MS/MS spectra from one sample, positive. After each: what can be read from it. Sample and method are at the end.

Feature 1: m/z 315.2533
x=259.1907 y=45 = C14H27O4+ (*OC(=O)CCCCCCCCC(=O)OCCCC); x=256.9251 y=7; x=203.1277 y=100 = C10H19O4+; x=185.1164 y=7 = C10H17O3+; x=149.0968 y=10 = C10H13O+; x=139.1120 y=54 = C9H15O+; x=121.1012 y=46 = C9H13+; x=97.1013 y=16 = C7H13+; x=97.0648 y=17 = C6H9O+; x=95.0855 y=14 = C7H11+; x=93.0700 y=31 = C7H9+; x=91.0638 y=9; x=83.0491 y=6 = C5H7O+; x=81.0697 y=35 = C6H9+; x=79.0539 y=15 = C6H7+; x=69.0699 y=42 = C5H9+; x=67.0544 y=7 = C5H7+; x=57.0700 y=11 = C4H9+ (*CCCC); x=55.9190 y=6; x=55.0544 y=15 = C4H7+
Result: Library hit: Dibutyl sebacate; C18H34O4; [M+H]+; CCCCOC(=O)CCCCCCCCC(=O)OCCCC. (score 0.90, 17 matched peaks). RT = 71 s

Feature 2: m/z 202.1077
x=202.1075 y=100 = C9H16NO4+ precursor; x=184.0974 y=10 = C9H14NO3+ loss of H2O; x=146.9615 y=7; x=142.0863 y=27 = C7H12NO2+ loss of C2H4O2; x=127.0391 y=12 = C6H7O3+ loss of C3H9NO; x=124.0760 y=23 = C7H10NO+ loss of C2H6O3; x=116.0345 y=14 = C4H6NO3+ loss of C5H10O; x=114.8472 y=6; x=114.0549 y=7 = C5H8NO2+ loss of C4H8O2; x=112.0392 y=7 = C5H6NO2+ loss of C4H10O2; x=109.0285 y=10 = C6H5O2+ loss of C3H11NO2; x=98.0237 y=31 = C4H4NO2+; x=95.0494 y=10 = C6H7O+; x=91.9479 y=6; x=85.0651 y=5 = C5H9O+; x=73.0284 y=8 = C3H5O2+; x=70.0288 y=11 = C3H4NO+; x=69.0702 y=6 = C5H9+; x=67.0545 y=5 = C5H7+; x=57.0702 y=5 = C4H9+; x=55.0183 y=5 = C3H3O+
Result: The ion is C9H16NO4+. RT = 72 s

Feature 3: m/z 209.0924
x=209.0926 y=7 = C10H13N2O3+ precursor; x=194.8342 y=2; x=192.0656 y=62 = C10H10NO3+ loss of NH3; x=174.0551 y=33 = C10H8NO2+ loss of H2O + NH3; x=164.0700 y=6 = C9H10NO2+ loss of CH3NO; x=163.0867 y=8 = C9H11N2O+ loss of CH2O2; x=150.0552 y=21 = C8H8NO2+ loss of C2H5NO; x=146.0601 y=76 = C9H8NO+ loss of CH5NO2; x=136.0759 y=38 = C8H10NO+ (*CC(=O)c1ccccc1N); x=132.0447 y=11 = C8H6NO+ loss of C2H7NO2; x=120.0445 y=30 = C7H6NO+ (*C(=O)c1ccccc1N); x=118.0652 y=33 = C8H8N+ loss of C2H5NO3; x=104.0497 y=9 = C7H6N+; x=99.0076 y=13 = C4H3O3+; x=98.0243 y=1; x=94.0652 y=100 = C6H8N+ (*c1ccccc1N); x=91.0683 y=2; x=91.0546 y=4; x=88.0395 y=3 = C3H6NO2+; x=74.0236 y=22 = C2H4NO2+; x=65.0393 y=1; x=51.0236 y=1
Result: Putatively Kynurenine (C10H12N2O3, [M+H]+): Nc1ccccc1C(=O)CC(N)C(=O)O. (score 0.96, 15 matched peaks). RT = 73 s

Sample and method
Source: Mus musculus
Mass spectrometer: Q Exactive
This injection: extract: 70% methanol; material: liver
Dataset: BAAT knockout mouse metabolome
Keywords: Mouse, bile acid, BAAT
